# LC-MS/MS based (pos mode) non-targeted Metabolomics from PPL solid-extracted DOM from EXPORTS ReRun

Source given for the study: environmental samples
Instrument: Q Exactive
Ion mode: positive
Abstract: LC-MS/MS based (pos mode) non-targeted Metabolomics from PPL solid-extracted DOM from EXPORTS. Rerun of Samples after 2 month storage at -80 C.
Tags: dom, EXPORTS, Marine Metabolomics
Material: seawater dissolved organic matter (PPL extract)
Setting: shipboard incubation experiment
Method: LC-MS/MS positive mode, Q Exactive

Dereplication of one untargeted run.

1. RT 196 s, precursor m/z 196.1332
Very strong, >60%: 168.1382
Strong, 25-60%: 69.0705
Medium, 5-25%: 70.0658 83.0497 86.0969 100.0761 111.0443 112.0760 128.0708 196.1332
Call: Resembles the [M+H]+ spectrum of N-Vinylcaprolactam (C=CN1CCCCCC1=O, m/z 140.1070); the precursor differs by +C3H4O. Formula C11H17NO2, [M+H]+. The formula is firmer than the structure.
Fragment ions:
- m/z 196.1332 C11H18NO2+ (precursor)
- m/z 168.1382 C10H18NO+
- m/z 128.0708 C6H10NO2+
- m/z 112.0760 C6H10NO+
- m/z 111.0443 C6H7O2+
- m/z 100.0761 C5H10NO+
- m/z 70.0658 C4H8N+
- m/z 69.0705 C5H9+

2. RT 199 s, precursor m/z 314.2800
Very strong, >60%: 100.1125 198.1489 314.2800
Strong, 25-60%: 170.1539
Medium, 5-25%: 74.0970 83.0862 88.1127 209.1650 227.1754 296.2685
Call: Likely formula C17H35N3O2 ([M+H]+, ion C17H36N3O2+). (p = 0.97).
Ranked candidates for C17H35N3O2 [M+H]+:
- CCCCCNC(=O)CCCCC(=O)NCCCCCCN (in silico): 20%
- none of these: 80%
Fragment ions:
- m/z 314.2800 C17H36N3O2+ (precursor)
- m/z 227.1754 C12H23N2O2+
- m/z 198.1489 C11H20NO2+
- m/z 170.1539 C10H20NO+
- m/z 100.1125 C6H14N+
- m/z 88.1127 C5H14N+
- m/z 83.0862 C6H11+
- m/z 74.0970 C4H12N+

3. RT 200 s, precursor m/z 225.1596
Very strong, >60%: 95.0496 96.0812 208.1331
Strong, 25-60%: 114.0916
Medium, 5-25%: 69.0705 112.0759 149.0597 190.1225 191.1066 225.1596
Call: The ion is C12H21N2O2+. (p = 0.99).
Fragment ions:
- m/z 225.1596 C12H21N2O2+ (precursor)
- m/z 208.1331 C12H18NO2+
- m/z 190.1225 C12H16NO+
- m/z 114.0916 C6H12NO+
- m/z 112.0759 C6H10NO+
- m/z 96.0812 C6H10N+
- m/z 95.0496 C6H7O+
- m/z 69.0705 C5H9+

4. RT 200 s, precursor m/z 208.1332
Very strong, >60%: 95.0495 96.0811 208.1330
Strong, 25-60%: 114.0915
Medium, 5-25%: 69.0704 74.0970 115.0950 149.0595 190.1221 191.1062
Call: The ion is C12H18NO2+. (p = 0.99).
Fragment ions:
- m/z 208.1330 C12H18NO2+ (precursor)
- m/z 191.1062 C12H15O2+
- m/z 190.1221 C12H16NO+
- m/z 149.0595 C9H9O2+
- m/z 114.0915 C6H12NO+
- m/z 96.0811 C6H10N+
- m/z 95.0495 C6H7O+
- m/z 74.0970 C4H12N+
- m/z 69.0704 C5H9+

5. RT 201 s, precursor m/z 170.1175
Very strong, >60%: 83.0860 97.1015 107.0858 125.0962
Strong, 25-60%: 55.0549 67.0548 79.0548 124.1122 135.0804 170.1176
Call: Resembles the [M+H-H2O]+ spectrum of Azelaic acid (O=C(O)CCCCCCCC(=O)O, m/z 171.1016); the precursor differs by +HN -O. That gives C9H16NO2+. The formula is firmer than the structure.
Fragment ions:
- m/z 170.1176 C9H16NO2+ (precursor)
- m/z 135.0804 C9H11O+
- m/z 125.0962 C8H13O+
- m/z 124.1122 C8H14N+
- m/z 107.0858 C8H11+
- m/z 97.1015 C7H13+
- m/z 83.0860 C6H11+
- m/z 79.0548 C6H7+
- m/z 67.0548 C5H7+
- m/z 55.0549 C4H7+

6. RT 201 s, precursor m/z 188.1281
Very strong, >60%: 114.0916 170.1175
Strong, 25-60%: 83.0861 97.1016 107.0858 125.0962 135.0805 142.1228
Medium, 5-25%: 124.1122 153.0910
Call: The ion is C9H18NO3+. (p = 1.00).
Fragment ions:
- m/z 170.1175 C9H16NO2+
- m/z 153.0910 C9H13O2+
- m/z 142.1228 C8H16NO+
- m/z 135.0805 C9H11O+
- m/z 125.0962 C8H13O+
- m/z 124.1122 C8H14N+
- m/z 114.0916 C6H12NO+
- m/z 107.0858 C8H11+
- m/z 97.1016 C7H13+
- m/z 83.0861 C6H11+

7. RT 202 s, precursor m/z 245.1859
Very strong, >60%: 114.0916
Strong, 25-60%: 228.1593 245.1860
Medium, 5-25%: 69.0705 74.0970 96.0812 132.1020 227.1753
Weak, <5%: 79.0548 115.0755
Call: The ion is C12H25N2O3+. Class: Fatty Acyls. (p = 1.00).
Fragment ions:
- m/z 245.1860 C12H25N2O3+ (precursor)
- m/z 228.1593 C12H22NO3+
- m/z 227.1753 C12H23N2O2+
- m/z 132.1020 C6H14NO2+
- m/z 115.0755 C6H11O2+
- m/z 114.0916 C6H12NO+
- m/z 96.0812 C6H10N+
- m/z 79.0548 C6H7+
- m/z 74.0970 C4H12N+
- m/z 69.0705 C5H9+

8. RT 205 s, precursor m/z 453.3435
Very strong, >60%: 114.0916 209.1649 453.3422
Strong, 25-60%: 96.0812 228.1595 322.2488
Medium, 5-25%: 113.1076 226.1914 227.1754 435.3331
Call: The ion is C24H45N4O4+. Class: Lactams. (p = 0.99).
Fragment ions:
- m/z 453.3422 C24H45N4O4+ (precursor)
- m/z 435.3331 C24H43N4O3+
- m/z 322.2488 C18H32N3O2+
- m/z 228.1595 C12H22NO3+
- m/z 227.1754 C12H23N2O2+
- m/z 226.1914 C12H24N3O+
- m/z 209.1649 C12H21N2O+
- m/z 114.0916 C6H12NO+
- m/z 113.1076 C6H13N2+
- m/z 96.0812 C6H10N+

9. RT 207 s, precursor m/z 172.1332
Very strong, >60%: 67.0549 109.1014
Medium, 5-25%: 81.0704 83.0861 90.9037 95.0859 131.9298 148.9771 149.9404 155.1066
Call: The ion is C9H18NO2+. (p = 1.00).
Fragment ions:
- m/z 155.1066 C9H15O2+
- m/z 109.1014 C8H13+
- m/z 95.0859 C7H11+
- m/z 83.0861 C6H11+
- m/z 81.0704 C6H9+
- m/z 67.0549 C5H7+

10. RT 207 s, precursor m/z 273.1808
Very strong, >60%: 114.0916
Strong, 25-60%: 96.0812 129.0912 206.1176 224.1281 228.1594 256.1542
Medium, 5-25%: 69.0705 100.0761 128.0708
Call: Likely formula C13H24N2O4 ([M+H]+, ion C13H25N2O4+). Class: Fatty Acyls. (p = 0.97).
Ranked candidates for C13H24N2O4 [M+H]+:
- COC(=O)CCCCCNC(=O)CCCCC(N)=O (in silico): 19%
- none of these: 81%
Fragment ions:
- m/z 256.1542 C13H22NO4+
- m/z 228.1594 C12H22NO3+
- m/z 224.1281 C12H18NO3+
- m/z 206.1176 C12H16NO2+
- m/z 129.0912 C7H13O2+
- m/z 128.0708 C6H10NO2+
- m/z 114.0916 C6H12NO+
- m/z 100.0761 C5H10NO+
- m/z 96.0812 C6H10N+
- m/z 69.0705 C5H9+

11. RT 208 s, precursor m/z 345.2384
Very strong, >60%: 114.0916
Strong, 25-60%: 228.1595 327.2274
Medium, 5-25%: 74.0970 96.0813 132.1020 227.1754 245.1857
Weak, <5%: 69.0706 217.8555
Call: Likely formula C17H32N2O5 ([M+H]+, ion C17H33N2O5+). (p = 0.96).
Fragment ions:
- m/z 245.1857 C12H25N2O3+
- m/z 228.1595 C12H22NO3+
- m/z 227.1754 C12H23N2O2+
- m/z 132.1020 C6H14NO2+
- m/z 114.0916 C6H12NO+
- m/z 96.0813 C6H10N+
- m/z 74.0970 C4H12N+

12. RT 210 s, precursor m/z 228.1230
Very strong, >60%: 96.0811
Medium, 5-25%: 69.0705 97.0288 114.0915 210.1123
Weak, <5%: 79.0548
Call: The ion is C11H18NO4+. (p = 1.00).
Fragment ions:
- m/z 210.1123 C11H16NO3+
- m/z 114.0915 C6H12NO+
- m/z 97.0288 C5H5O2+
- m/z 96.0811 C6H10N+
- m/z 69.0705 C5H9+

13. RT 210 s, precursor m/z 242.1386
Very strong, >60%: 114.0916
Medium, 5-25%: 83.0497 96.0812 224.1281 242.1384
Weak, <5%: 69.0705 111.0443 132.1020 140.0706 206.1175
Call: The ion is C12H20NO4+. (p = 1.00).
Fragment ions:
- m/z 242.1384 C12H20NO4+ (precursor)
- m/z 224.1281 C12H18NO3+
- m/z 114.0916 C6H12NO+
- m/z 96.0812 C6H10N+
- m/z 83.0497 C5H7O+

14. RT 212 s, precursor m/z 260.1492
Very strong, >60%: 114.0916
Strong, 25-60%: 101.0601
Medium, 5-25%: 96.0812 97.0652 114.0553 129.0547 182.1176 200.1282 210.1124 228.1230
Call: Likely formula C12H21NO5 ([M+H]+, ion C12H22NO5+). Class: Fatty Acyls. (p = 1.00).
Ranked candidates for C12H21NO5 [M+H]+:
- 6-(5-carboxypentylamino)-6-oxohexanoic acid, O=C(O)CCCCCNC(=O)CCCCC(=O)O: 30%
- COC(=O)CCCC(=O)NCCCCCC(=O)O (in silico): 6%
- none of these: 64%
Fragment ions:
- m/z 228.1230 C11H18NO4+
- m/z 210.1124 C11H16NO3+
- m/z 200.1282 C10H18NO3+
- m/z 182.1176 C10H16NO2+
- m/z 129.0547 C6H9O3+
- m/z 114.0916 C6H12NO+
- m/z 114.0553 C5H8NO2+
- m/z 101.0601 C5H9O2+
- m/z 97.0652 C6H9O+
- m/z 96.0812 C6H10N+

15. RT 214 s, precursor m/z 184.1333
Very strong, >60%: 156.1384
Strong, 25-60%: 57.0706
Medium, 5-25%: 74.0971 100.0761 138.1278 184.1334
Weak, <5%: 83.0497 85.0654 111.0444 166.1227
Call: The ion is C10H18NO2+. (p = 1.00).
Fragment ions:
- m/z 184.1334 C10H18NO2+ (precursor)
- m/z 156.1384 C9H18NO+
- m/z 138.1278 C9H16N+
- m/z 100.0761 C5H10NO+
- m/z 85.0654 C5H9O+
- m/z 74.0971 C4H12N+
- m/z 57.0706 C4H9+

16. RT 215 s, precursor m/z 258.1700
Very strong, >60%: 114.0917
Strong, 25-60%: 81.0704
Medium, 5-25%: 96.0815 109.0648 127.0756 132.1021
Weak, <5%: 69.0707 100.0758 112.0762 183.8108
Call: The ion is C13H24NO4+. (p = 0.99).
Fragment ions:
- m/z 132.1021 C6H14NO2+
- m/z 127.0756 C7H11O2+
- m/z 114.0917 C6H12NO+
- m/z 109.0648 C7H9O+
- m/z 100.0758 C5H10NO+
- m/z 96.0815 C6H10N+
- m/z 81.0704 C6H9+
- m/z 69.0707 C5H9+

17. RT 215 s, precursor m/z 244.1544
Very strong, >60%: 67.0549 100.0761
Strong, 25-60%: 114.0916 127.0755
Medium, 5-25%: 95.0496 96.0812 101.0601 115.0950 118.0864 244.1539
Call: The ion is C12H22NO4+. (p = 1.00).
Fragment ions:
- m/z 244.1539 C12H22NO4+ (precursor)
- m/z 127.0755 C7H11O2+
- m/z 118.0864 C5H12NO2+
- m/z 114.0916 C6H12NO+
- m/z 101.0601 C5H9O2+
- m/z 100.0761 C5H10NO+
- m/z 96.0812 C6H10N+
- m/z 95.0496 C6H7O+
- m/z 67.0549 C5H7+

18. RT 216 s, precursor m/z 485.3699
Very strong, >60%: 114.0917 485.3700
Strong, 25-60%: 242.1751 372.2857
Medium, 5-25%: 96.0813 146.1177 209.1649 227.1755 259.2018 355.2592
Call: Likely formula C25H48N4O5 ([M+H]+, ion C25H49N4O5+). Class: Carboxylic acids and derivatives. (p = 1.00).
Ranked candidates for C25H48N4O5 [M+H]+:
- COC(=O)CCCCCNC(=O)CCCCCNC(=O)CCCCCNC(=O)CCCCCN (in silico): 21%
- none of these: 79%
Fragment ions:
- m/z 485.3700 C25H49N4O5+ (precursor)
- m/z 372.2857 C19H38N3O4+
- m/z 355.2592 C19H35N2O4+
- m/z 259.2018 C13H27N2O3+
- m/z 242.1751 C13H24NO3+
- m/z 227.1755 C12H23N2O2+
- m/z 209.1649 C12H21N2O+
- m/z 146.1177 C7H16NO2+
- m/z 114.0917 C6H12NO+
- m/z 96.0813 C6H10N+

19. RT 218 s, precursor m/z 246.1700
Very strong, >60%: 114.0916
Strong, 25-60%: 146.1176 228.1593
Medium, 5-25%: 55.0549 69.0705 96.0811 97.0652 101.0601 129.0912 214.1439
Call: The ion is C12H24NO4+. (p = 1.00).
Fragment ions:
- m/z 228.1593 C12H22NO3+
- m/z 214.1439 C11H20NO3+
- m/z 146.1176 C7H16NO2+
- m/z 129.0912 C7H13O2+
- m/z 114.0916 C6H12NO+
- m/z 101.0601 C5H9O2+
- m/z 97.0652 C6H9O+
- m/z 96.0811 C6H10N+
- m/z 69.0705 C5H9+
- m/z 55.0549 C4H7+

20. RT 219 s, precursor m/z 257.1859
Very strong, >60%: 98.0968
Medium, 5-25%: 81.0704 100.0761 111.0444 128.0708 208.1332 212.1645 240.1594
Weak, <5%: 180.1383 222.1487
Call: Likely formula C13H24N2O3 ([M+H]+, ion C13H25N2O3+). (p = 0.89).
Fragment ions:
- m/z 240.1594 C13H22NO3+
- m/z 212.1645 C12H22NO2+
- m/z 208.1332 C12H18NO2+
- m/z 180.1383 C11H18NO+
- m/z 128.0708 C6H10NO2+
- m/z 111.0444 C6H7O2+
- m/z 100.0761 C5H10NO+
- m/z 98.0968 C6H12N+
- m/z 81.0704 C6H9+
